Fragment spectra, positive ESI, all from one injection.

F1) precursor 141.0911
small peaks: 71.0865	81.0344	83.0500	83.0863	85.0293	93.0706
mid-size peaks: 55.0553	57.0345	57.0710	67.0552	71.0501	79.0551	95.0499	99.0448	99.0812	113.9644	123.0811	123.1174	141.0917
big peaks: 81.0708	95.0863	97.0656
The ion is C8H13O2+. Estimated probability 1.00. Eluted at 12.3 min.
Annotated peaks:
55.0553 = C4H7+ loss of C4H6O2
57.0345 = C3H5O+ loss of C5H8O
57.0710 = C4H9+ loss of C4H4O2
67.0552 = C5H7+ loss of C3H6O2
71.0501 = C4H7O+ loss of C4H6O
71.0865 = C5H11+ loss of C3H2O2
79.0551 = C6H7+ loss of C2H6O2
81.0344 = C5H5O+ loss of C3H8O
81.0708 = C6H9+ loss of C2H4O2
83.0500 = C5H7O+ loss of C3H6O
83.0863 = C6H11+ loss of C2H2O2
85.0293 = C4H5O2+ loss of C4H8
93.0706 = C7H9+ loss of CH4O2
95.0499 = C6H7O+ loss of C2H6O
95.0863 = C7H11+ loss of CH2O2
97.0656 = C6H9O+ loss of C2H4O
99.0448 = C5H7O2+ loss of C3H6
99.0812 = C6H11O+ loss of C2H2O
123.0811 = C8H11O+ loss of H2O
141.0917 = C8H13O2+ (precursor)

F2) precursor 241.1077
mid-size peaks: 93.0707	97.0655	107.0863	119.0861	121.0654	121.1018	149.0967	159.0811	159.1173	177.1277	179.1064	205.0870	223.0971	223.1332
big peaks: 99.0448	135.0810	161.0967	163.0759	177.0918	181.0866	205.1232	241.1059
Ion C12H17O5+, likely [M+H]+ of C12H16O5; structure open. Estimated probability 0.75. Eluted at 12.2 min.
Annotated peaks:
93.0707 = C7H9+
97.0655 = C6H9O+
99.0448 = C5H7O2+
107.0863 = C8H11+
119.0861 = C9H11+
121.0654 = C8H9O+
121.1018 = C9H13+
135.0810 = C9H11O+
149.0967 = C10H13O+ loss of C2H4O4
159.0811 = C11H11O+ loss of CH6O4
161.0967 = C11H13O+ loss of CH4O4
163.0759 = C10H11O2+ loss of C2H6O3
177.0918 = C11H13O2+ loss of CH2O2 + H2O
181.0866 = C10H13O3+ loss of C2H4O2
205.0870 = C12H13O3+ loss of 2 H2O
223.0971 = C12H15O4+ loss of H2O
241.1059 = C12H17O5+ (precursor)

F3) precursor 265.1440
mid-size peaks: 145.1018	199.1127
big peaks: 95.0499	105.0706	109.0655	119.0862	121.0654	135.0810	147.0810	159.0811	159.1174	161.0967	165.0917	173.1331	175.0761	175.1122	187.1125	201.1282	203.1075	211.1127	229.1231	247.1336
The ion is C15H21O4+. Estimated probability 1.00. Eluted at 12.1 min.
Annotated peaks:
95.0499 = C6H7O+
105.0706 = C8H9+
109.0655 = C7H9O+
119.0862 = C9H11+
121.0654 = C8H9O+
135.0810 = C9H11O+
145.1018 = C11H13+
147.0810 = C10H11O+
159.0811 = C11H11O+
159.1174 = C12H15+
161.0967 = C11H13O+
165.0917 = C10H13O2+
173.1331 = C13H17+ loss of C2H4O4
175.0761 = C11H11O2+ loss of C4H10O2
175.1122 = C12H15O+ loss of C3H6O3
187.1125 = C13H15O+ loss of C2H6O3
199.1127 = C14H15O+ loss of CH6O3
201.1282 = C14H17O+ loss of CH2O2 + H2O
203.1075 = C13H15O2+ loss of C2H6O2
211.1127 = C15H15O+ loss of 3 H2O
229.1231 = C15H17O2+ loss of 2 H2O
247.1336 = C15H19O3+ loss of H2O

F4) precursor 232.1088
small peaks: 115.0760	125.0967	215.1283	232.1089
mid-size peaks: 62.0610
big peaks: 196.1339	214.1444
Not annotated. Eluted at 12.1 min.

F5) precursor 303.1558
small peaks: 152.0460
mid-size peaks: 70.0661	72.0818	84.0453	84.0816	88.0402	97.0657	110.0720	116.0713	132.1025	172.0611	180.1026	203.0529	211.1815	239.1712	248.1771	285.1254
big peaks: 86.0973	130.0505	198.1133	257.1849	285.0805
The ion is C13H23N2O6+. Estimated probability 0.94. Eluted at 12.2 min.
Annotated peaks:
70.0661 = C4H8N+
72.0818 = C4H10N+
84.0453 = C4H6NO+
84.0816 = C5H10N+
86.0973 = C5H12N+
88.0402 = C3H6NO2+
97.0657 = C6H9O+
116.0713 = C5H10NO2+
130.0505 = C5H8NO3+
132.1025 = C6H14NO2+
172.0611 = C7H10NO4+
180.1026 = C10H14NO2+
198.1133 = C10H16NO3+

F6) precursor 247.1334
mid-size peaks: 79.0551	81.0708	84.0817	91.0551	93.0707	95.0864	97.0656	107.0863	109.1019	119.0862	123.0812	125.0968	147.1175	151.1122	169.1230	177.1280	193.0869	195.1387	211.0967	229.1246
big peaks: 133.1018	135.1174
Precursor ion composition C15H19O3+; no structure assigned. Eluted at 12.2 min.
Annotated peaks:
79.0551 = C6H7+
81.0708 = C6H9+
91.0551 = C7H7+
93.0707 = C7H9+
95.0864 = C7H11+
97.0656 = C6H9O+
107.0863 = C8H11+
109.1019 = C8H13+
119.0862 = C9H11+
123.0812 = C8H11O+
125.0968 = C8H13O+
133.1018 = C10H13+
135.1174 = C10H15+
147.1175 = C11H15+
151.1122 = C10H15O+ loss of C5H4O2
177.1280 = C12H17O+ loss of C3H2O2
193.0869 = C11H13O3+ loss of C4H6
229.1246 = C15H17O2+ loss of H2O

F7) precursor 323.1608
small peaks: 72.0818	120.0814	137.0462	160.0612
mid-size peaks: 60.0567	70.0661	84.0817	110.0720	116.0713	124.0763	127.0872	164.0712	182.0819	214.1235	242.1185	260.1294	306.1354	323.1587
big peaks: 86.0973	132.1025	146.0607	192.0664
Ion C16H23N2O5+, likely [M+H]+ of C16H22N2O5; structure open. Estimated probability 0.76. Eluted at 12.1 min.
Annotated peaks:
70.0661 = C4H8N+
72.0818 = C4H10N+
84.0817 = C5H10N+
86.0973 = C5H12N+
116.0713 = C5H10NO2+
120.0814 = C8H10N+
124.0763 = C7H10NO+
127.0872 = C6H11N2O+
132.1025 = C6H14NO2+
146.0607 = C9H8NO+
160.0612 = C6H10NO4+
164.0712 = C9H10NO2+
182.0819 = C9H12NO3+
192.0664 = C10H10NO3+
214.1235 = C14H16NO+
242.1185 = C15H16NO2+ loss of CH7NO3
260.1294 = C15H18NO3+ loss of CH5NO2
306.1354 = C16H20NO5+ loss of NH3
323.1587 = C16H23N2O5+ (precursor)

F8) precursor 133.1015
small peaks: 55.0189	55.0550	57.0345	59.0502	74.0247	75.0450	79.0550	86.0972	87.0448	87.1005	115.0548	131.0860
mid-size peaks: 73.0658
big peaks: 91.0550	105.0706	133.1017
The ion is C10H13+. Possibly formed in the source. Estimated probability 1.00. Eluted at 12.1 min.
Annotated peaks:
79.0550 = C6H7+ loss of C4H6
91.0550 = C7H7+ loss of C3H6
105.0706 = C8H9+ loss of C2H4
133.1017 = C10H13+ (precursor)

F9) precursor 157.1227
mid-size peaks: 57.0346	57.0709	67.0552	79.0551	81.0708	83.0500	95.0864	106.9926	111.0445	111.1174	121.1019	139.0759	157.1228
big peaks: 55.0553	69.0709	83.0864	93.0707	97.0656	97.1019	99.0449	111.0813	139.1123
Ion C9H17O2+, likely [M+H]+ of C9H16O2; structure open. Estimated probability 0.99. Eluted at 12.1 min.
Annotated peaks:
55.0553 = C4H7+
57.0346 = C3H5O+
57.0709 = C4H9+
67.0552 = C5H7+ loss of C4H10O2
69.0709 = C5H9+ loss of C4H8O2
79.0551 = C6H7+ loss of C3H10O2
81.0708 = C6H9+ loss of C3H8O2
83.0500 = C5H7O+ loss of C4H10O
83.0864 = C6H11+ loss of C3H6O2
93.0707 = C7H9+ loss of C2H8O2
95.0864 = C7H11+ loss of C2H6O2
97.0656 = C6H9O+ loss of C3H8O
97.1019 = C7H13+ loss of C2H4O2
99.0449 = C5H7O2+ loss of C4H10
111.0813 = C7H11O+ loss of C2H6O
111.1174 = C8H15+ loss of CH2O2
121.1019 = C9H13+ loss of 2 H2O
139.1123 = C9H15O+ loss of H2O
157.1228 = C9H17O2+ (precursor)

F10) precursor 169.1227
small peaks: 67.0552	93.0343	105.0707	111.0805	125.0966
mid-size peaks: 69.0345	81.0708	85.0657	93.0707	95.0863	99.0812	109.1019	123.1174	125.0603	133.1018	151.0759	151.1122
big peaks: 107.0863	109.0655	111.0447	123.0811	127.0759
The ion is C10H17O2+. Estimated probability 1.00. Eluted at 12.2 min.
Annotated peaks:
67.0552 = C5H7+
69.0345 = C4H5O+
81.0708 = C6H9+ loss of C4H8O2
85.0657 = C5H9O+ loss of C5H8O
93.0707 = C7H9+ loss of C3H8O2
95.0863 = C7H11+ loss of C3H6O2
99.0812 = C6H11O+ loss of C4H6O
105.0707 = C8H9+ loss of C2H8O2
107.0863 = C8H11+ loss of C2H6O2
109.0655 = C7H9O+ loss of C3H8O
109.1019 = C8H13+ loss of C2H4O2
111.0447 = C6H7O2+ loss of C4H10
111.0805 = C7H11O+ loss of C3H6O
123.0811 = C8H11O+ loss of C2H6O
123.1174 = C9H15+ loss of CH2O2
125.0603 = C7H9O2+ loss of C3H8
125.0966 = C8H13O+ loss of C2H4O
127.0759 = C7H11O2+ loss of C3H6
133.1018 = C10H13+ loss of 2 H2O
151.1122 = C10H15O+ loss of H2O

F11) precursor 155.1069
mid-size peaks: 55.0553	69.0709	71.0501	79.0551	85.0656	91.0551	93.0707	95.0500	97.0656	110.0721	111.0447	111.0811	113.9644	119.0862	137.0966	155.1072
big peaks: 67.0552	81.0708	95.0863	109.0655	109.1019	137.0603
The ion is C9H15O2+. Estimated probability 1.00. Eluted at 12.2 min.
Annotated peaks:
55.0553 = C4H7+
67.0552 = C5H7+ loss of C4H8O2
69.0709 = C5H9+ loss of C4H6O2
71.0501 = C4H7O+ loss of C5H8O
79.0551 = C6H7+ loss of C3H8O2
81.0708 = C6H9+ loss of C3H6O2
85.0656 = C5H9O+ loss of C4H6O
91.0551 = C7H7+ loss of C2H8O2
93.0707 = C7H9+ loss of C2H6O2
95.0500 = C6H7O+ loss of C3H8O
95.0863 = C7H11+ loss of C2H4O2
97.0656 = C6H9O+ loss of C3H6O
109.0655 = C7H9O+ loss of C2H6O
109.1019 = C8H13+ loss of CH2O2
111.0447 = C6H7O2+ loss of C3H8
111.0811 = C7H11O+ loss of C2H4O
119.0862 = C9H11+ loss of 2 H2O
137.0966 = C9H13O+ loss of H2O
155.1072 = C9H15O2+ (precursor)

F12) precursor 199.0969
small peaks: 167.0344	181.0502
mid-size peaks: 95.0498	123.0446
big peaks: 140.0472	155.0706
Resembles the [M+H]+ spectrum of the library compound (COc1cc(O)c(C(C)=O)cc1OC, m/z 197.0808); the precursor differs by +H2. So [M+H]+ of C10H14O4. Likely change: two more hydrogens (a reduced form). The formula is firmer than the structure. Eluted at 12.0 min.
Annotated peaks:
95.0498 = C6H7O+
123.0446 = C7H7O2+ loss of C3H8O2
140.0472 = C7H8O3+•
155.0706 = C8H11O3+ loss of C2H4O

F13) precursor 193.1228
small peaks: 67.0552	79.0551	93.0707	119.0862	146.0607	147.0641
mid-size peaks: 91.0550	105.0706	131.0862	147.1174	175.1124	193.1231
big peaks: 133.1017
The ion is C12H17O2+. Estimated probability 1.00. Eluted at 12.2 min.
Annotated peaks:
67.0552 = C5H7+
91.0550 = C7H7+
105.0706 = C8H9+ loss of C4H8O2
119.0862 = C9H11+ loss of C3H6O2
131.0862 = C10H11+ loss of C2H6O2
133.1017 = C10H13+ loss of C2H4O2
147.1174 = C11H15+ loss of CH2O2
175.1124 = C12H15O+ loss of H2O
193.1231 = C12H17O2+ (precursor)

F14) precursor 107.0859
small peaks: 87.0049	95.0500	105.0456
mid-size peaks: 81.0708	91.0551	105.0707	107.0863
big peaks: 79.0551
Ion formula probably C8H11+. Estimated probability 0.82. Eluted at 12.2 min.
Annotated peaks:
79.0551 = C6H7+ loss of C2H4
81.0708 = C6H9+ loss of C2H2
91.0551 = C7H7+ loss of CH4
107.0863 = C8H11+ (precursor)

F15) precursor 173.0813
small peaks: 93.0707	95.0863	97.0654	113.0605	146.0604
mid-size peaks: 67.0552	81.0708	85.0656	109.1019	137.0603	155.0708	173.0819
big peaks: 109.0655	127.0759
The ion is C8H13O4+. Estimated probability 0.99. Eluted at 12.0 min.
Annotated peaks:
67.0552 = C5H7+
81.0708 = C6H9+ loss of C2H4O4
85.0656 = C5H9O+ loss of C3H4O3
93.0707 = C7H9+ loss of CH4O4
95.0863 = C7H11+ loss of CH2O4
97.0654 = C6H9O+ loss of C2H4O3
109.0655 = C7H9O+ loss of CH2O2 + H2O
113.0605 = C6H9O2+ loss of C2H4O2
127.0759 = C7H11O2+ loss of CH2O2
137.0603 = C8H9O2+ loss of 2 H2O
155.0708 = C8H11O3+ loss of H2O
173.0819 = C8H13O4+ (precursor)

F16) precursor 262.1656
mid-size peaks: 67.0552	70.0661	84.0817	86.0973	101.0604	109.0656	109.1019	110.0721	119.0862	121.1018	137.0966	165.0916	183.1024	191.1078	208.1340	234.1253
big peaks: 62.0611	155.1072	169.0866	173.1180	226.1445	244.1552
Ion C12H24NO5+, likely [M+H]+ of C12H23NO5; structure open. Estimated probability 0.94. Eluted at 12.1 min.
Annotated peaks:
62.0611 = C2H8NO+
67.0552 = C5H7+
70.0661 = C4H8N+
84.0817 = C5H10N+
86.0973 = C5H12N+
101.0604 = C5H9O2+
109.0656 = C7H9O+
109.1019 = C8H13+
119.0862 = C9H11+
121.1018 = C9H13+
137.0966 = C9H13O+
155.1072 = C9H15O2+
165.0916 = C10H13O2+ loss of C2H11NO3
169.0866 = C9H13O3+ loss of C3H11NO2
173.1180 = C9H17O3+ loss of C3H7NO2
183.1024 = C10H15O3+ loss of C2H9NO2
191.1078 = C12H15O2+ loss of H9NO3
208.1340 = C12H18NO2+ loss of 3 H2O
226.1445 = C12H20NO3+ loss of 2 H2O
244.1552 = C12H22NO4+ loss of H2O

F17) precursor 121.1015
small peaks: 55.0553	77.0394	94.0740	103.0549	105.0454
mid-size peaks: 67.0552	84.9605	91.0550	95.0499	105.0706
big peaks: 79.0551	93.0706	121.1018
The ion is C9H13+. Estimated probability 1.00. Eluted at 12.2 min.
Annotated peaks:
67.0552 = C5H7+ loss of C4H6
79.0551 = C6H7+ loss of C3H6
91.0550 = C7H7+ loss of C2H6
93.0706 = C7H9+ loss of C2H4
105.0706 = C8H9+ loss of CH4
121.1018 = C9H13+ (precursor)

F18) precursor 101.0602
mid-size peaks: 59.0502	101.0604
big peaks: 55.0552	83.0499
Ion C5H9O2+, likely [M+H]+ of C5H8O2; structure open. Estimated probability 1.00. Eluted at 12.3 min.
Annotated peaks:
55.0552 = C4H7+ loss of CH2O2
59.0502 = C3H7O+ loss of C2H2O
83.0499 = C5H7O+ loss of H2O
101.0604 = C5H9O2+ (precursor)
Candidates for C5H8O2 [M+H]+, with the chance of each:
0.27 Gamma-Valerolactone, CC1CCC(=O)O1
0.04 4-ethyloxetan-2-one, CCC1CC(=O)O1
0.04 5-valerolactone, O=C1CCCCO1
0.04 pent-2-enoic acid, CCC=CC(=O)O
0.61 something else

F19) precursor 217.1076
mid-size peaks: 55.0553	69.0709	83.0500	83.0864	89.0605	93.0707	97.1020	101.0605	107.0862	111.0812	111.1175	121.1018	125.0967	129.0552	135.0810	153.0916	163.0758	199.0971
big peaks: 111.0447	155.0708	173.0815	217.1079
The ion is C10H17O5+. Estimated probability 0.99. Eluted at 12.1 min.
Annotated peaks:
55.0553 = C4H7+
69.0709 = C5H9+
83.0500 = C5H7O+
83.0864 = C6H11+
89.0605 = C4H9O2+
93.0707 = C7H9+
97.1020 = C7H13+
101.0605 = C5H9O2+
107.0862 = C8H11+
111.0447 = C6H7O2+
111.0812 = C7H11O+
111.1175 = C8H15+
121.1018 = C9H13+ loss of CH4O5
125.0967 = C8H13O+ loss of C2H4O4
129.0552 = C6H9O3+ loss of C4H8O2
135.0810 = C9H11O+ loss of CH6O4
153.0916 = C9H13O2+ loss of CH2O2 + H2O
155.0708 = C8H11O3+ loss of C2H6O2
163.0758 = C10H11O2+ loss of 3 H2O
173.0815 = C8H13O4+ loss of C2H4O
199.0971 = C10H15O4+ loss of H2O
217.1079 = C10H17O5+ (precursor)

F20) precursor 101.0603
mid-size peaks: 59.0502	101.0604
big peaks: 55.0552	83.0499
Ion C5H9O2+, likely [M+H]+ of C5H8O2; structure open. Estimated probability 0.95. Eluted at 12.0 min.
Annotated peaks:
55.0552 = C4H7+ loss of CH2O2
59.0502 = C3H7O+ loss of C2H2O
83.0499 = C5H7O+ loss of H2O
101.0604 = C5H9O2+ (precursor)
Candidates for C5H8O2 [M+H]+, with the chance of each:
0.47 5-valerolactone, O=C1CCCCO1
0.09 pent-2-enoic acid, CCC=CC(=O)O
0.05 4-ethyloxetan-2-one, CCC1CC(=O)O1
0.39 something else

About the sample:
Source given for the study: C57BL/6
Mass spectrometer: Q-Exactive
Study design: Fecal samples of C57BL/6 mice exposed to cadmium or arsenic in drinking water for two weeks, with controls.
Sample metadata: method: nanoLC Q-Exactive positive DDA
Title: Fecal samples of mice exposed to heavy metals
